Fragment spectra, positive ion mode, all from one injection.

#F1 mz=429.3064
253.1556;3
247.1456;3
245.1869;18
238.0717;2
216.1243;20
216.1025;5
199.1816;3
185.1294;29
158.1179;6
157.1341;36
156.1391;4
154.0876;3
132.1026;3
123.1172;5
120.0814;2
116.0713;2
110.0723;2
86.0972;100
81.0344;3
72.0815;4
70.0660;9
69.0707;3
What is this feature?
Likely formula C21H40N4O5 ([M+H]+, ion C21H41N4O5+). Class: Polypeptides. Estimated probability 0.95. It comes off at 8.7 min.
Peak assignments: m/z 70.0660 C4H8N+; m/z 86.0972 C5H12N+; m/z 123.1172 C9H15+; m/z 156.1391 C9H18NO+; m/z 157.1341 C8H17N2O+; m/z 158.1179 C8H16NO2+; m/z 185.1294 C9H17N2O2+; m/z 216.1025 C13H14NO2+; m/z 216.1243 C10H18NO4+; m/z 245.1869 C12H25N2O3+ (C9H16N2O2 lost)

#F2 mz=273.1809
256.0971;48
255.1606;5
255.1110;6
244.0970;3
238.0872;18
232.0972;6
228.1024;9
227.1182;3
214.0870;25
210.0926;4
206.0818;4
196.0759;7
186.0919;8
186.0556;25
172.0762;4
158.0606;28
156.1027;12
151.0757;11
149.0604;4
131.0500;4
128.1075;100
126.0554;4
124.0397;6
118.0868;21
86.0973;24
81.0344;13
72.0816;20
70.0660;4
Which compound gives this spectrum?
Likely formula C13H24N2O4 ([M+H]+, ion C13H25N2O4+). Class: Carboxylic acids and derivatives. Estimated probability 1.00. It comes off at 8.8 min.
Peak assignments: m/z 72.0816 C4H10N+; m/z 81.0344 C5H5O+ (C8H20N2O3 lost); m/z 86.0973 C5H12N+ (C8H13NO4 lost); m/z 118.0868 C5H12NO2+ (C8H13NO2 lost); m/z 124.0397 C6H6NO2+ (C7H19NO2 lost); m/z 126.0554 C6H8NO2+ (C7H17NO2 lost); m/z 128.1075 C7H14NO+ (C6H11NO3 lost); m/z 149.0604 C9H9O2+ (C4H16N2O2 lost); m/z 156.1027 C8H14NO2+ (C5H11NO2 lost)

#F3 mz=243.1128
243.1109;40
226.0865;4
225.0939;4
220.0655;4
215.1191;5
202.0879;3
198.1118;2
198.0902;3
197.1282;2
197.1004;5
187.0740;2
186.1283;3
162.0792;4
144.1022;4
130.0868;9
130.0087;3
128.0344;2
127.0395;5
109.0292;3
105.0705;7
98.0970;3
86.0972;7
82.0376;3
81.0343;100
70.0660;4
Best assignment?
Composition C14H15N2O2+; not identified further. Estimated probability 1.00. It comes off at 8.7 min.
Peak assignments: m/z 70.0660 C4H8N+ (C10H7NO2 lost); m/z 81.0343 C5H5O+ (C9H10N2O lost); m/z 105.0705 C8H9+ (C6H6N2O2 lost); m/z 215.1191 C13H15N2O+ (CO lost); m/z 226.0865 C14H12NO2+ (NH3 lost)

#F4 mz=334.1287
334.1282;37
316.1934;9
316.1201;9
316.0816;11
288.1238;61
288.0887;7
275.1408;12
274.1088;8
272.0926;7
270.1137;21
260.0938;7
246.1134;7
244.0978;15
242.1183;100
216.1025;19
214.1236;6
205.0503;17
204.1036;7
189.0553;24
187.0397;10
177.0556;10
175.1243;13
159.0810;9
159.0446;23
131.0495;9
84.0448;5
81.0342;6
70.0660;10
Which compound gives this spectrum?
Likely formula C17H19NO6 ([M+H]+, ion C17H20NO6+). Class: Carboxylic acids and derivatives. Estimated probability 0.89. It comes off at 8.8 min.
Peak assignments: m/z 70.0660 C4H8N+; m/z 81.0342 C5H5O+; m/z 84.0448 C4H6NO+; m/z 131.0495 C9H7O+; m/z 159.0446 C10H7O2+ (C7H13NO4 lost); m/z 159.0810 C11H11O+ (C6H9NO5 lost); m/z 177.0556 C10H9O3+ (C7H11NO3 lost); m/z 187.0397 C11H7O3+ (C6H13NO3 lost); m/z 189.0553 C11H9O3+ (C6H11NO3 lost); m/z 204.1036 C12H14NO2+ (C5H6O4 lost); m/z 205.0503 C11H9O4+ (C6H11NO2 lost); m/z 214.1236 C14H16NO+ (C3H4O5 lost); m/z 216.1025 C13H14NO2+ (C4H6O4 lost); m/z 242.1183 C15H16NO2+ (C2H4O4 lost); m/z 244.0978 C14H14NO3+ (C3H6O3 lost); m/z 246.1134 C14H16NO3+ (C3H4O3 lost); m/z 260.0938 C14H14NO4+ (C3H6O2 lost); m/z 270.1137 C16H16NO3+ (CH2O2 + H2O lost); m/z 272.0926 C15H14NO4+ (C2H6O2 lost); m/z 274.1088 C15H16NO4+ (C2H4O2 lost); m/z 288.0887 C15H14NO5+ (C2H6O lost); m/z 288.1238 C16H18NO4+ (CH2O2 lost); m/z 316.1201 C17H18NO5+ (H2O lost); m/z 334.1282 C17H20NO6+ (precursor)

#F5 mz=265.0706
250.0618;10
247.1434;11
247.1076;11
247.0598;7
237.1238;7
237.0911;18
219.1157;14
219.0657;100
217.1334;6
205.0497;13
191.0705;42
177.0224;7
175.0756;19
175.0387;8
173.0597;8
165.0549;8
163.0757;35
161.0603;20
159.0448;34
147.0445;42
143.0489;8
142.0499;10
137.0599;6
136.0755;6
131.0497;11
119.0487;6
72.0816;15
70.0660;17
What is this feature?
Ion C13H13O6+; neutral C13H12O6, RDBE 8; structure open. It comes off at 8.7 min.
Peak assignments: m/z 119.0487 C8H7O+ (C5H6O5 lost); m/z 131.0497 C9H7O+ (C4H6O5 lost); m/z 137.0599 C8H9O2+ (C5H4O4 lost); m/z 143.0489 C10H7O+ (C3H6O5 lost); m/z 147.0445 C9H7O2+ (C4H6O4 lost); m/z 159.0448 C10H7O2+ (C3H6O4 lost); m/z 161.0603 C10H9O2+ (C3H4O4 lost); m/z 163.0757 C10H11O2+ (C3H2O4 lost); m/z 165.0549 C9H9O3+ (C4H4O3 lost); m/z 173.0597 C11H9O2+ (C2H4O4 lost); m/z 175.0756 C11H11O2+ (C2H2O4 lost); m/z 191.0705 C11H11O3+ (C2H2O3 lost); m/z 205.0497 C11H9O4+ (C2H4O2 lost); m/z 219.0657 C12H11O4+ (CH2O2 lost)

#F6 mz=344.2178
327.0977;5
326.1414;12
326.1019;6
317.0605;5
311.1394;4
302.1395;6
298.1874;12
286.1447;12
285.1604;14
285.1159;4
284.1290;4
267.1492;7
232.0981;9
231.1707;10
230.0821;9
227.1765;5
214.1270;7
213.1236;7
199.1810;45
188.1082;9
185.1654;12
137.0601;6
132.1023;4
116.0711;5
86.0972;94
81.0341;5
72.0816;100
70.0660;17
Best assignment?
Likely formula C16H29N3O5 ([M+H]+, ion C16H30N3O5+). Estimated probability 0.99. It comes off at 8.7 min.
Peak assignments: m/z 70.0660 C4H8N+; m/z 72.0816 C4H10N+; m/z 81.0341 C5H5O+; m/z 86.0972 C5H12N+; m/z 116.0711 C5H10NO2+; m/z 132.1023 C6H14NO2+; m/z 137.0601 C8H9O2+; m/z 185.1654 C10H21N2O+ (C6H9NO4 lost); m/z 188.1082 C12H14NO+ (C4H16N2O4 lost); m/z 199.1810 C11H23N2O+ (C5H7NO4 lost); m/z 213.1236 C10H17N2O3+ (C6H13NO2 lost); m/z 227.1765 C12H23N2O2+ (C4H7NO3 lost); m/z 231.1707 C11H23N2O3+ (C5H7NO2 lost)

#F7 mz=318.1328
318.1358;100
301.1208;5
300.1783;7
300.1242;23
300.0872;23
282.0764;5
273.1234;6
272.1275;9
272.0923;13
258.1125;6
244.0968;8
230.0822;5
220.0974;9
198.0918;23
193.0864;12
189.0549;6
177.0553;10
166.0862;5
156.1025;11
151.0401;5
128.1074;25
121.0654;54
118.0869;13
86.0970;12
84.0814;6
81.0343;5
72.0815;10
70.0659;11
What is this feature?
Composition C17H20NO5+; not identified further. Estimated probability 0.91. It comes off at 8.8 min.
Peak assignments: m/z 70.0659 C4H8N+; m/z 72.0815 C4H10N+; m/z 81.0343 C5H5O+; m/z 84.0814 C5H10N+; m/z 86.0970 C5H12N+; m/z 118.0869 C5H12NO2+; m/z 121.0654 C8H9O+ (C9H11NO4 lost); m/z 128.1074 C7H14NO+ (C10H6O4 lost); m/z 151.0401 C8H7O3+ (C9H13NO2 lost); m/z 156.1025 C8H14NO2+ (C9H6O3 lost); m/z 166.0862 C9H12NO2+ (C8H8O3 lost); m/z 177.0553 C10H9O3+ (C7H11NO2 lost); m/z 189.0549 C11H9O3+ (C6H11NO2 lost); m/z 193.0864 C11H13O3+ (C6H7NO2 lost); m/z 198.0918 C13H12NO+ (C4H8O4 lost); m/z 220.0974 C12H14NO3+ (C5H6O2 lost); m/z 230.0822 C13H12NO3+ (C4H8O2 lost); m/z 272.0923 C15H14NO4+ (C2H6O lost); m/z 300.1242 C17H18NO4+ (H2O lost); m/z 318.1358 C17H20NO5+ (precursor)

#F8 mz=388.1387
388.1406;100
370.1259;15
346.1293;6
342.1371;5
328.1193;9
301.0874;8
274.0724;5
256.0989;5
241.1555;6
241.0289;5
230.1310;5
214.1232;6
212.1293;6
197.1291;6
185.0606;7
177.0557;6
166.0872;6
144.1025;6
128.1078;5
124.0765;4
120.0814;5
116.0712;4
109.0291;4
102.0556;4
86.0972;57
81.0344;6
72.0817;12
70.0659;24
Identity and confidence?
Level 4: C20H21NO7 | [M+H]+. It comes off at 8.7 min.
Peak assignments: m/z 70.0659 C4H8N+; m/z 72.0817 C4H10N+; m/z 81.0344 C5H5O+; m/z 86.0972 C5H12N+; m/z 102.0556 C4H8NO2+; m/z 109.0291 C6H5O2+; m/z 116.0712 C5H10NO2+; m/z 120.0814 C8H10N+; m/z 124.0765 C7H10NO+; m/z 128.1078 C7H14NO+; m/z 144.1025 C7H14NO2+; m/z 166.0872 C9H12NO2+; m/z 177.0557 C10H9O3+; m/z 185.0606 C12H9O2+; m/z 214.1232 C14H16NO+ (C6H6O6 lost); m/z 256.0989 C15H14NO3+ (C5H8O4 lost); m/z 274.0724 C14H12NO5+ (C6H10O2 lost); m/z 328.1193 C18H18NO5+ (C2H4O2 lost); m/z 346.1293 C18H20NO6+ (C2H2O lost); m/z 388.1406 C20H22NO7+ (precursor)

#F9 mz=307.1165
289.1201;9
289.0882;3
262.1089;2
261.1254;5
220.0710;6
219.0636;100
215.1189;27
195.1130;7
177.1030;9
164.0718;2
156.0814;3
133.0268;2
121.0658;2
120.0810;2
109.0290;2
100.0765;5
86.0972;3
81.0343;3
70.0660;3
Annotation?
No confident match or formula. It comes off at 8.7 min.

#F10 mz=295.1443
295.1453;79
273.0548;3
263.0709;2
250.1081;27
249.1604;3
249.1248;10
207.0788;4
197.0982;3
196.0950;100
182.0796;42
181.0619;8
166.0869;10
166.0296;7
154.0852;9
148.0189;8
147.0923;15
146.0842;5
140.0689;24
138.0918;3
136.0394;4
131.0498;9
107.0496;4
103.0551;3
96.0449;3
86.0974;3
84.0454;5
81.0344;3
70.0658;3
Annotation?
No annotation. It comes off at 8.8 min.

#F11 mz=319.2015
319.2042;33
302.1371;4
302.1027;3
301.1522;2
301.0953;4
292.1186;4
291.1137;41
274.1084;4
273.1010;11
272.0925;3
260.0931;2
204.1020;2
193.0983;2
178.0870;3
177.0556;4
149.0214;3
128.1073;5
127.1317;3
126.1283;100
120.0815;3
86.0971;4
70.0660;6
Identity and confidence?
Likely formula C18H26N2O3 ([M+H]+, ion C18H27N2O3+). Estimated probability 0.92. It comes off at 8.8 min.
Peak assignments: m/z 70.0660 C4H8N+; m/z 86.0971 C5H12N+; m/z 126.1283 C8H16N+ (C10H11NO3 lost); m/z 128.1073 C7H14NO+ (C11H13NO2 lost); m/z 319.2042 C18H27N2O3+ (precursor)

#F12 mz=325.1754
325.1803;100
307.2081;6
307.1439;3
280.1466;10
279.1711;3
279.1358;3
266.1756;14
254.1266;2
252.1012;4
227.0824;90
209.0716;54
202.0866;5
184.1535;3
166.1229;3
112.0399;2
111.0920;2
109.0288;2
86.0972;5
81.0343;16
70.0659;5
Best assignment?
Not annotated. It comes off at 8.7 min.

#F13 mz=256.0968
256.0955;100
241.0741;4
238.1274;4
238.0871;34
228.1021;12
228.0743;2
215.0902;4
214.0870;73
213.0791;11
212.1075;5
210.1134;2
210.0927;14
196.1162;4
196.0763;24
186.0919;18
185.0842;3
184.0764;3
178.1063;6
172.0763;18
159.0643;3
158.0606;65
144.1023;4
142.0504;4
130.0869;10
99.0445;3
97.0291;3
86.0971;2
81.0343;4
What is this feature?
Unassigned. It comes off at 8.7 min.

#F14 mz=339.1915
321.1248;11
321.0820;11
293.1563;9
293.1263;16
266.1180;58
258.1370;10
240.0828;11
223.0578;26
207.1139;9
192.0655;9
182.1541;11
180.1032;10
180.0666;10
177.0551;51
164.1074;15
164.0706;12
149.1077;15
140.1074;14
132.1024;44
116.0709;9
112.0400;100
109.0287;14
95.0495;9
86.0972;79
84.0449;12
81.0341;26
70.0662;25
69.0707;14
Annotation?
Likely formula C17H26N2O5 ([M+H]+, ion C17H27N2O5+). Estimated probability 0.95. It comes off at 8.7 min.
Peak assignments: m/z 69.0707 C5H9+; m/z 70.0662 C4H8N+; m/z 81.0341 C5H5O+; m/z 84.0449 C4H6NO+; m/z 86.0972 C5H12N+; m/z 95.0495 C6H7O+; m/z 109.0287 C6H5O2+; m/z 112.0400 C5H6NO2+; m/z 116.0709 C5H10NO2+; m/z 132.1024 C6H14NO2+; m/z 140.1074 C8H14NO+ (C9H13NO4 lost); m/z 149.1077 C9H13N2+ (C8H14O5 lost); m/z 164.0706 C9H10NO2+ (C8H17NO3 lost); m/z 164.1074 C10H14NO+ (C7H13NO4 lost); m/z 177.0551 C10H9O3+ (C7H18N2O2 lost); m/z 180.0666 C9H10NO3+ (C8H17NO2 lost); m/z 180.1032 C10H14NO2+ (C7H13NO3 lost); m/z 182.1541 C11H20NO+ (C6H7NO4 lost); m/z 192.0655 C10H10NO3+ (C7H17NO2 lost); m/z 207.1139 C11H15N2O2+ (C6H12O3 lost); m/z 293.1263 C15H19NO5+•

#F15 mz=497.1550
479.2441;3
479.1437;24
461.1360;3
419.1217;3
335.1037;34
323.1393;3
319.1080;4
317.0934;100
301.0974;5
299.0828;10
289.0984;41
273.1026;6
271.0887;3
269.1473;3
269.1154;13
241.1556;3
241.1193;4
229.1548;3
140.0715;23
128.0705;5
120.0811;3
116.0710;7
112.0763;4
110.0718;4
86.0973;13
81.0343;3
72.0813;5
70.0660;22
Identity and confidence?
The ion is best explained as C25H25N2O9+. It comes off at 8.7 min.
Peak assignments: m/z 70.0660 C4H8N+; m/z 72.0813 C4H10N+; m/z 86.0973 C5H12N+; m/z 116.0710 C5H10NO2+; m/z 128.0705 C6H10NO2+; m/z 140.0715 C7H10NO2+; m/z 241.1193 C11H17N2O4+; m/z 269.1154 C12H17N2O5+; m/z 273.1026 C18H13N2O+; m/z 289.0984 C18H13N2O2+; m/z 299.0828 C19H11N2O2+ (C6H14O7 lost); m/z 301.0974 C19H13N2O2+ (C6H12O7 lost); m/z 317.0934 C19H13N2O3+ (C6H12O6 lost); m/z 335.1037 C19H15N2O4+ (C6H10O5 lost)

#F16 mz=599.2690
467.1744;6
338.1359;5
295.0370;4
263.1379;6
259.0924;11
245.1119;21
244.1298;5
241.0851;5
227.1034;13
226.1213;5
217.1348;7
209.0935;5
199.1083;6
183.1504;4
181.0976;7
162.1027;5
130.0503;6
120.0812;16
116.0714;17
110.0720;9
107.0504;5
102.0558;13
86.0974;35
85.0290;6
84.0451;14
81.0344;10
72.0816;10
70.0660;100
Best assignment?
Composition C28H40N4NaO9+; not identified further. Another ion of the same compound would help confirm this. Estimated probability 0.92. It comes off at 8.8 min.
Peak assignments: m/z 70.0660 C4H8N+; m/z 72.0816 C4H10N+; m/z 81.0344 C5H5O+; m/z 84.0451 C4H6NO+; m/z 85.0290 C4H5O2+; m/z 86.0974 C5H12N+; m/z 102.0558 C4H8NO2+; m/z 107.0504 C7H7O+; m/z 110.0720 C5H8N3+; m/z 116.0714 C5H10NO2+; m/z 120.0812 C8H10N+; m/z 130.0503 C5H8NO3+; m/z 162.1027 C9H12N3+; m/z 181.0976 C9H13N2O2+; m/z 183.1504 C10H19N2O+; m/z 199.1083 C9H15N2O3+; m/z 209.0935 C10H13N2O3+; m/z 217.1348 C13H17N2O+; m/z 226.1213 C13H17NNaO+; m/z 227.1034 C10H15N2O4+; m/z 241.0851 C13H14NaO3+; m/z 244.1298 C10H18N3O4+; m/z 245.1119 C8H18N2NaO5+; m/z 263.1379 C12H20N2NaO3+; m/z 338.1359 C15H20N3O6+

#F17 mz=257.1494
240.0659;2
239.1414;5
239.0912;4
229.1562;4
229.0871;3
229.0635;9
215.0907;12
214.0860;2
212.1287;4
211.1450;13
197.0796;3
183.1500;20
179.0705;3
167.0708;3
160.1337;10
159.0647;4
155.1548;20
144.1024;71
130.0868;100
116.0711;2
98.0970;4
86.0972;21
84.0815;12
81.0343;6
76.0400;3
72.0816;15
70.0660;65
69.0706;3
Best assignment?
Likely formula C12H20N2O4 ([M+H]+, ion C12H21N2O4+). Class: Carboxylic acids and derivatives. Estimated probability 0.86. It comes off at 8.8 min.
Peak assignments: m/z 70.0660 C4H8N+ (C8H13NO4 lost); m/z 72.0816 C4H10N+ (C8H11NO4 lost); m/z 81.0343 C5H5O+ (C7H16N2O3 lost); m/z 84.0815 C5H10N+ (C7H11NO4 lost); m/z 86.0972 C5H12N+ (C7H9NO4 lost); m/z 98.0970 C6H12N+ (C6H9NO4 lost); m/z 130.0868 C6H12NO2+ (C6H9NO2 lost); m/z 144.1024 C7H14NO2+ (C5H7NO2 lost); m/z 155.1548 C9H19N2+ (C3H2O4 lost); m/z 160.1337 C8H18NO2+ (C4H3NO2 lost); m/z 183.1500 C10H19N2O+ (C2H2O3 lost); m/z 211.1450 C11H19N2O2+ (CH2O2 lost); m/z 212.1287 C11H18NO3+ (CH3NO lost); m/z 229.1562 C11H21N2O3+ (CO lost)

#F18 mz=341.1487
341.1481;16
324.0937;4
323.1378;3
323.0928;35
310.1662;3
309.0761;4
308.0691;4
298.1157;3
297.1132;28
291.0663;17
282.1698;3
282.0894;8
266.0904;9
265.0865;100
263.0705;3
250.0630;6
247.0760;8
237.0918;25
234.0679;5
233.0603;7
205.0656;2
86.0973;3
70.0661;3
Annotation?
No confident match or formula. It comes off at 8.7 min.

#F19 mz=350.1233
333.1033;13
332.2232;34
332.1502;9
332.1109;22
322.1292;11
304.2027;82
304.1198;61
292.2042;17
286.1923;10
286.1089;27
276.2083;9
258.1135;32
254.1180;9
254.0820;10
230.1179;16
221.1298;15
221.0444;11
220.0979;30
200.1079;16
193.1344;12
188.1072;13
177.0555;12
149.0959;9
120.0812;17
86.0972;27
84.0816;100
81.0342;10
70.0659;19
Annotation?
Composition C17H20NO7+; not identified further. Estimated probability 1.00. It comes off at 8.9 min.
Peak assignments: m/z 70.0659 C4H8N+; m/z 81.0342 C5H5O+; m/z 84.0816 C5H10N+; m/z 86.0972 C5H12N+; m/z 120.0812 C8H10N+; m/z 149.0959 C10H13O+; m/z 177.0555 C10H9O3+ (C7H11NO4 lost); m/z 188.1072 C12H14NO+ (C5H6O6 lost); m/z 200.1079 C13H14NO+ (C4H6O6 lost); m/z 220.0979 C12H14NO3+ (C5H6O4 lost); m/z 230.1179 C14H16NO2+ (C3H4O5 lost); m/z 254.0820 C15H12NO3+ (C2H8O4 lost); m/z 254.1180 C16H16NO2+ (CH4O5 lost); m/z 258.1135 C15H16NO3+ (C2H4O4 lost); m/z 286.1089 C16H16NO4+ (CH2O2 + H2O lost); m/z 304.1198 C16H18NO5+ (CH2O2 lost); m/z 322.1292 C16H20NO6+ (CO lost)

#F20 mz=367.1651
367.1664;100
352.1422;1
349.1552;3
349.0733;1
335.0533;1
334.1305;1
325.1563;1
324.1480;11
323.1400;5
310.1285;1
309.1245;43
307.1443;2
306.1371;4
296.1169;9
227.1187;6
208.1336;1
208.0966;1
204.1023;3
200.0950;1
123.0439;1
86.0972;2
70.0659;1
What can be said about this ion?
Likely formula C21H22N2O4 ([M+H]+, ion C21H23N2O4+). Estimated probability 0.88. It comes off at 8.9 min.
Peak assignments: m/z 86.0972 C5H12N+; m/z 204.1023 C12H14NO2+ (C9H9NO2 lost); m/z 227.1187 C14H15N2O+ (C7H8O3 lost); m/z 296.1169 C17H16N2O3+•; m/z 307.1443 C19H19N2O2+ (C2H4O2 lost); m/z 309.1245 C18H17N2O3+ (C3H6O lost); m/z 323.1400 C19H19N2O3+ (C2H4O lost); m/z 324.1480 C19H20N2O3+•; m/z 349.1552 C21H21N2O3+ (H2O lost); m/z 367.1664 C21H23N2O4+ (precursor)

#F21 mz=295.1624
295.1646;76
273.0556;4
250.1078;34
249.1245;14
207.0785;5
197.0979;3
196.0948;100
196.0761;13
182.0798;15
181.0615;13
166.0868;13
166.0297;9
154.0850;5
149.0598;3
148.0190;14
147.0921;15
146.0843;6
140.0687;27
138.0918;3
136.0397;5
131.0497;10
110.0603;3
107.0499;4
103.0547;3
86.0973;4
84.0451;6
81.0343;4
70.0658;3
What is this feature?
Likely formula C13H24N2O4 ([M+Na]+, ion C13H24N2NaO4+). Class: Carboxylic acids and derivatives. Another ion of the same compound would help confirm this. Estimated probability 0.91. It comes off at 8.8 min.
Peak assignments: m/z 81.0343 C5H5O+; m/z 84.0451 C4H6NO+; m/z 131.0497 C9H7O+ (C4H17N2NaO3 lost); m/z 136.0397 C7H6NO2+ (C6H18NNaO2 lost); m/z 140.0687 C5H11NNaO2+ (C8H13NO2 lost); m/z 147.0921 C9H11N2+ (C4H13NaO4 lost); m/z 154.0850 C6H13NNaO2+ (C7H11NO2 lost); m/z 166.0868 C9H12NO2+ (C4H12NNaO2 lost); m/z 182.0798 C7H13NNaO3+ (C6H11NO lost); m/z 196.0948 C8H15NNaO3+ (C5H9NO lost); m/z 295.1646 C13H24N2NaO4+ (precursor)

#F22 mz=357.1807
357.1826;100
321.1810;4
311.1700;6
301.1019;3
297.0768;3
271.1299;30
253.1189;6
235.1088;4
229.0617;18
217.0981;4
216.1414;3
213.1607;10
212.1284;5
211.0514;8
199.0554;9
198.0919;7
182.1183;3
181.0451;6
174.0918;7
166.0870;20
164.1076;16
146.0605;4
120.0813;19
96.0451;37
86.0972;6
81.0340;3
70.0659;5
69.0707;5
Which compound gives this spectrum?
Composition C20H25N2O4+; not identified further. Class: Carboxylic acids and derivatives. Estimated probability 0.97. It comes off at 8.8 min.
Peak assignments: m/z 69.0707 C5H9+; m/z 70.0659 C4H8N+; m/z 81.0340 C5H5O+; m/z 86.0972 C5H12N+; m/z 96.0451 C5H6NO+; m/z 120.0813 C8H10N+; m/z 146.0605 C9H8NO+; m/z 164.1076 C10H14NO+ (C10H11NO3 lost); m/z 166.0870 C9H12NO2+ (C11H13NO2 lost); m/z 174.0918 C11H12NO+ (C9H13NO3 lost); m/z 182.1183 C10H16NO2+ (C10H9NO2 lost); m/z 198.0919 C13H12NO+ (C7H13NO3 lost); m/z 211.0514 C12H7N2O2+ (C8H18O2 lost); m/z 212.1284 C11H18NO3+ (C9H7NO lost); m/z 217.0981 C12H13N2O2+ (C8H12O2 lost); m/z 229.0617 C12H9N2O3+ (C8H16O lost); m/z 235.1088 C12H15N2O3+ (C8H10O lost); m/z 253.1189 C12H17N2O4+ (C8H8 lost); m/z 357.1826 C20H25N2O4+ (precursor)

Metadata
Source given for the study: cereal vinegar sediment (food)
Acquired on: Q Exactive HF-X
Study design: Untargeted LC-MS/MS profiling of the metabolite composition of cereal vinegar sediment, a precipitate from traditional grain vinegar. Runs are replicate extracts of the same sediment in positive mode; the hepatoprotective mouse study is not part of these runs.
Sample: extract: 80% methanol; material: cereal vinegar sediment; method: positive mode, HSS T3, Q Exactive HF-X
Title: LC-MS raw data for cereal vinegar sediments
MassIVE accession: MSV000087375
